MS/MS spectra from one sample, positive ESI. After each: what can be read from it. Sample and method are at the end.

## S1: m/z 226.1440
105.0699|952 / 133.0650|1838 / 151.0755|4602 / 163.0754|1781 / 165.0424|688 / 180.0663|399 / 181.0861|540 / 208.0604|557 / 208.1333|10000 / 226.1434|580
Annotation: C12H20NO3+; most likely C12H19NO3 as [M+H]+. No structure assigned. Estimated probability 0.99. RT 0.8 min.
Assigned peaks: 226.1434 C12H20NO3+ precursor; 208.1333 C12H18NO2+ (loss of H2O); 181.0861 C10H13O3+ (loss of C2H7N); 163.0754 C10H11O2+ (loss of C2H9NO); 151.0755 C9H11O2+ (loss of C3H9NO); 133.0650 C9H9O+ (loss of C3H11NO2); 105.0699 C8H9+

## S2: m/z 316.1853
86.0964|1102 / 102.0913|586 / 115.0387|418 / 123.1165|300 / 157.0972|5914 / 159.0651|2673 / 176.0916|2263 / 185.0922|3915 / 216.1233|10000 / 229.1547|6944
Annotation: C14H26N3O5+; most likely C14H25N3O5 as [M+H]+. No structure assigned. Estimated probability 0.95. RT 1.4 min.
Ranked candidates for C14H25N3O5 [M+H]+: 0.18 Ser-Pro-Ile, CCC(C)C(NC(=O)C1CCCN1C(=O)C(N)CO)C(=O)O; 0.06 Ser-Pro-Leu, CC(C)CC(NC(=O)C1CCCN1C(=O)C(N)CO)C(=O)O; 0.76 none of these
Assigned peaks: 229.1547 C11H21N2O3+ (loss of C3H5NO2); 216.1233 C10H18NO4+; 185.0922 C8H13N2O3+; 176.0916 C7H14NO4+; 159.0651 C7H11O4+; 157.0972 C7H13N2O2+; 115.0387 C5H7O3+; 102.0913 C5H12NO+; 86.0964 C5H12N+

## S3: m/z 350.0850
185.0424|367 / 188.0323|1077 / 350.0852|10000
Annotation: C14H17NNaO8+; most likely C14H17NO8 as [M+Na]+. No structure assigned. Estimated probability 0.99. RT 1.7 min.
Ranked candidates for C14H17NO8 [M+Na]+: 0.34 HBOA + O-Hex, O=C1Nc2ccccc2OC1OC1OC(CO)C(O)C(O)C1O; 0.05 O=C1Oc2ccccc2NC1OC1OC(CO)C(O)C(O)C1O; 0.61 none of these
Assigned peaks: 350.0852 C14H17NNaO8+ precursor; 188.0323 C8H7NNaO3+; 185.0424 C6H10NaO5+

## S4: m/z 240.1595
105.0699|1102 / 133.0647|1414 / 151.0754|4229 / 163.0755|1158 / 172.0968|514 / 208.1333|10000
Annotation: C13H22NO3+; most likely C13H21NO3 as [M+H]+. No structure assigned. Estimated probability 0.97. RT 1.8 min.
Assigned peaks: 208.1333 C12H18NO2+ (loss of CH4O); 172.0968 C8H14NO3+ (loss of C5H8); 163.0755 C10H11O2+ (loss of C3H11NO); 151.0754 C9H11O2+ (loss of C4H11NO); 105.0699 C8H9+

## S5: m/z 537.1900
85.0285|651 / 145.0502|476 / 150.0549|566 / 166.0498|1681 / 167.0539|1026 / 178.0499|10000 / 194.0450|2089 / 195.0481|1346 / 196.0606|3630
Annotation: C21H33N2O14+; most likely C21H29NO14 as [M+NH4]+. No structure assigned. Estimated probability 0.99. RT 1.8 min.
Assigned peaks: 196.0606 C9H10NO4+; 194.0450 C9H8NO4+; 178.0499 C9H8NO3+; 166.0498 C8H8NO3+; 150.0549 C8H8NO2+; 145.0502 C6H9O4+; 85.0285 C4H5O2+

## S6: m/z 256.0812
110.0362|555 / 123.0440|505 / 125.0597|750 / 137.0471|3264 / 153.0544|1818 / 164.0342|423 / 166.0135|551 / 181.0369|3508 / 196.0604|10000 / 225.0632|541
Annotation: C11H14NO6+; most likely C11H13NO6 as [M+H]+. No structure assigned. Estimated probability 0.98. RT 2.4 min.
Assigned peaks: 196.0604 C9H10NO4+ (loss of C2H4O2); 181.0369 C8H7NO4+•; 166.0135 C7H4NO4+ (loss of C4H10O2); 164.0342 C8H6NO3+ (loss of C3H8O3); 153.0544 C8H9O3+; 137.0471 C7H7NO2+•; 125.0597 C7H9O2+; 123.0440 C7H7O2+

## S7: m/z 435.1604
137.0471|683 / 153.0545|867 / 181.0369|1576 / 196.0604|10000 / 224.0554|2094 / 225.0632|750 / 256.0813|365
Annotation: C17H27N2O11+; most likely C17H23NO11 as [M+NH4]+. No structure assigned. Estimated probability 0.95. RT 2.4 min.
Ranked candidates for C17H23NO11 [M+NH4]+: 0.48 HDM2BOA-glucoside, COc1ccc2c(c1OC)OC(OC1OC(CO)C(O)C(O)C1O)C(=O)N2OC; 0.52 none of these
Assigned peaks: 224.0554 C10H10NO5+; 196.0604 C9H10NO4+; 181.0369 C8H7NO4+•; 153.0545 C8H9O3+

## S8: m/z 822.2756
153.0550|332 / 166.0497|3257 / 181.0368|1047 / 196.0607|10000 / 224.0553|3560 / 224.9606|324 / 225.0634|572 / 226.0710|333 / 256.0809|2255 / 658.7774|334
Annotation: No annotation. RT 2.4 min.

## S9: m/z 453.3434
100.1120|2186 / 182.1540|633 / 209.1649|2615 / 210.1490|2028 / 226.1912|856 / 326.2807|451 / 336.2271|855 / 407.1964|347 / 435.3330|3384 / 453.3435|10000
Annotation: Ion formula C24H45N4O4+; adduct and structure open. Class: Lactams. Estimated probability 1.00. RT 2.5 min.
Assigned peaks: 453.3435 C24H45N4O4+ precursor; 435.3330 C24H43N4O3+ (loss of H2O); 336.2271 C18H30N3O3+; 326.2807 C18H36N3O2+; 226.1912 C12H24N3O+; 210.1490 C12H20NO2+; 209.1649 C12H21N2O+; 182.1540 C11H20NO+; 100.1120 C6H14N+

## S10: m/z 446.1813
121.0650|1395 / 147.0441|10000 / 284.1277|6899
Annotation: Ion formula C23H28NO8+; adduct and structure open. Class: Organooxygen compounds. Estimated probability 1.00. RT 2.5 min.
Assigned peaks: 284.1277 C17H18NO3+; 147.0441 C9H7O2+; 121.0650 C8H9O+

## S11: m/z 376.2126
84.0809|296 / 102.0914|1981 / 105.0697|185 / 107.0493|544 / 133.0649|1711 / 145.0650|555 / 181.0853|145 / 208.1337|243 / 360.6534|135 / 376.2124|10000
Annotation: C21H30NO5+; most likely C21H29NO5 as [M+H]+. No structure assigned. Estimated probability 0.97. RT 2.8 min.
Ranked candidates for C21H29NO5 [M+H]+: 0.04 CCNCC(O)COc1ccc(COCC(O)COc2ccccc2)cc1 (in silico); 0.03 CCNCC(O)COc1ccc(Cc2ccc(OCC(O)CO)cc2)cc1 (in silico); 0.03 CN(C)CC(O)COc1ccc(Cc2ccc(OCC(O)CO)cc2)cc1 (in silico); 0.90 none of these
Assigned peaks: 376.2124 C21H30NO5+ precursor; 208.1337 C12H18NO2+; 181.0853 C10H13O3+; 145.0650 C10H9O+; 133.0649 C9H9O+; 107.0493 C7H7O+; 105.0697 C8H9+; 102.0914 C5H12NO+; 84.0809 C5H10N+

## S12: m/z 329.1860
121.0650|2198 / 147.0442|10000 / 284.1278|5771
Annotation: Ion formula C19H25N2O3+; adduct and structure open. Estimated probability 0.99. RT 3.1 min.
Assigned peaks: 284.1278 C17H18NO3+ (loss of C2H7N); 147.0442 C9H7O2+; 121.0650 C8H9O+

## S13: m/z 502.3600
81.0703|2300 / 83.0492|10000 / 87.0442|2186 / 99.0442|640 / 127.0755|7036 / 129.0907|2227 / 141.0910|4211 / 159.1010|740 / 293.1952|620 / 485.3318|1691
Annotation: C23H52NO10+; most likely C23H48O10 as [M+NH4]+. No structure assigned. Estimated probability 0.97. RT 3.1 min.
Assigned peaks: 485.3318 C23H49O10+ (loss of NH3); 159.1010 C8H15O3+; 141.0910 C8H13O2+; 129.0907 C7H13O2+; 127.0755 C7H11O2+; 99.0442 C5H7O2+; 87.0442 C4H7O2+; 83.0492 C5H7O+; 81.0703 C6H9+

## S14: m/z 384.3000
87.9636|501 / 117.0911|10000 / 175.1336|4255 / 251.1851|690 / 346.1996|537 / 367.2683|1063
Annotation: No confident match or formula. RT 3.2 min.

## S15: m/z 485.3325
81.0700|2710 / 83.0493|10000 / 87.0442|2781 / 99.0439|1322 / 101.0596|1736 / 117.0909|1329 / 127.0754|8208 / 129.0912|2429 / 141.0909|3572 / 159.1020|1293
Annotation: C23H49O10+; most likely C23H48O10 as [M+H]+. No structure assigned. Class: Organooxygen compounds. Estimated probability 0.92. RT 3.2 min.
Assigned peaks: 159.1020 C8H15O3+; 141.0909 C8H13O2+; 129.0912 C7H13O2+; 127.0754 C7H11O2+; 117.0909 C6H13O2+; 101.0596 C5H9O2+; 99.0439 C5H7O2+; 87.0442 C4H7O2+; 83.0493 C5H7O+; 81.0700 C6H9+

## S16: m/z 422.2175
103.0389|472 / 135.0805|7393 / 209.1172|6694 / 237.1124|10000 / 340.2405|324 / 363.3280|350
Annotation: C22H32NO7+; most likely C22H28O7 as [M+NH4]+. No structure assigned. Class: Benzene and substituted derivatives. Estimated probability 0.95. RT 3.9 min.
Ranked candidates for C22H28O7 [M+NH4]+: 0.19 CC(C)(c1ccc(OCC(O)CO)cc1)c1ccc(OCC(O)COC=O)cc1 (in silico); 0.03 CC(C)(c1ccc(OCC(O)CO)cc1)c1ccc(OCC(CO)OC=O)cc1 (in silico); 0.78 none of these
Assigned peaks: 237.1124 C13H17O4+; 209.1172 C12H17O3+; 135.0805 C9H11O+; 103.0389 C4H7O3+

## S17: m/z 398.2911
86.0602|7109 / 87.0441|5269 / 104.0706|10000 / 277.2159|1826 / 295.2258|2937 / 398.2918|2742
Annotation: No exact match. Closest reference: 3-hydroxyhexadecanoyl GABA, CCCCCCCCCCCCCC(O)CC(=O)NCCCC(=O)O ([M+H-H2O]+ 340.2846), shifted by +58.0055 (+C2H2O2). (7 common, 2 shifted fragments) Ion formula C22H40NO5+. The link is tentative. RT 4.3 min.
Assigned peaks: 398.2918 C22H40NO5+ precursor; 295.2258 C18H31O3+; 277.2159 C18H29O2+; 104.0706 C4H10NO2+; 87.0441 C4H7O2+; 86.0602 C4H8NO+

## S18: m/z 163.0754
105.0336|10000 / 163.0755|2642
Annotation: Ion formula C10H11O2+; adduct and structure open. Estimated probability 1.00. RT 5.3 min.
Ranked candidates for C10H10O2 [M+H]+: 0.29 Allyl benzoate, C=CCOC(=O)c1ccccc1; 0.05 Benzoylacetone, CC(=O)CC(=O)c1ccccc1; 0.66 none of these
Assigned peaks: 163.0755 C10H11O2+ precursor; 105.0336 C7H5O+ (loss of C3H6O)

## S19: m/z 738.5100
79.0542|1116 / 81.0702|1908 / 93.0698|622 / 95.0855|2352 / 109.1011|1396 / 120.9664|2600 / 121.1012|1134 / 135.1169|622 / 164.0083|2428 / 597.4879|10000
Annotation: Level 3: PE 36:5 | C41H72NO8P | [M+H]+. RT 5.7 min.
Assigned peaks: 597.4879 C39H65O4+; 135.1169 C10H15+; 121.1012 C9H13+; 109.1011 C8H13+; 95.0855 C7H11+; 93.0698 C7H9+; 81.0702 C6H9+; 79.0542 C6H7+

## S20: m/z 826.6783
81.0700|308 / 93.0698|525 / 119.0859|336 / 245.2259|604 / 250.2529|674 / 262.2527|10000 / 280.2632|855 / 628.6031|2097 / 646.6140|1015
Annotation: C48H92NO9+; most likely C48H91NO9 as [M+H]+. No structure assigned. Class: Sphingolipids. Estimated probability 0.95. RT 5.8 min.
Assigned peaks: 646.6140 C42H80NO3+; 628.6031 C42H78NO2+; 280.2632 C18H34NO+; 262.2527 C18H32N+; 250.2529 C17H32N+; 245.2259 C18H29+; 93.0698 C7H9+

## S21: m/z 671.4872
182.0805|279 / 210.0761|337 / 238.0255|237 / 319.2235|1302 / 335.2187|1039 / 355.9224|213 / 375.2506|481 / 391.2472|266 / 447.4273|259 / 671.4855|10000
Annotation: Ion formula C39H68NaO7+; adduct and structure open. Estimated probability 0.91. RT 6.1 min.
Assigned peaks: 671.4855 C39H68NaO7+ precursor; 375.2506 C21H36NaO4+; 335.2187 C18H32NaO4+; 319.2235 C18H32NaO3+

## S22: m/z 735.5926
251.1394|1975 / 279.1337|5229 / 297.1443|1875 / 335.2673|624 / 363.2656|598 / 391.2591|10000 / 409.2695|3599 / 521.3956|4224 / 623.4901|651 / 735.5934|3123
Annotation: Unknown. RT 7.0 min.

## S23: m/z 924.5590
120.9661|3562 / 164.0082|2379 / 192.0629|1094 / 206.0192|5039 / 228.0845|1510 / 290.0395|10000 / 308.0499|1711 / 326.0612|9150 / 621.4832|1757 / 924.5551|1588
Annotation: C47H84NNaO13P+; most likely C47H84NO13P as [M+Na]+. No structure assigned. Class: Glycerophospholipids. Estimated probability 0.95. RT 7.7 min.
Ranked candidates for C47H84NO13P [M+Na]+: 0.09 CCCCCC=CCC=CCC=CCC=CCCCC(=O)OC(COC(=O)CCCCCCCCCCCCCCC)COP(=O)(O)OCCNCC1(O)OCC(O)C(O)C1O; 0.05 CCCCCC=CCC=CCCCCCCCC(=O)OCC(COP(=O)(O)OCCNCC1(O)OCC(O)C(O)C1O)OC(=O)CCCCCCCC=CCC=CCCCCC (in silico); 0.86 none of these
Assigned peaks: 924.5551 C47H84NNaO13P+ precursor; 290.0395 C8H14NNaO7P+; 228.0845 C8H15NNaO5+; 206.0192 C4H10NNaO5P+; 192.0629 C8H11NNaO3+; 164.0082 C2H8NNaO4P+

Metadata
Source: Zea mays, Bacillus subtilis
Instrument: Q-Exactive
Preparation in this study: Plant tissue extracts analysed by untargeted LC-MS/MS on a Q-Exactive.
Material: root
Time: time point T4
Project: Corn Time Laps II
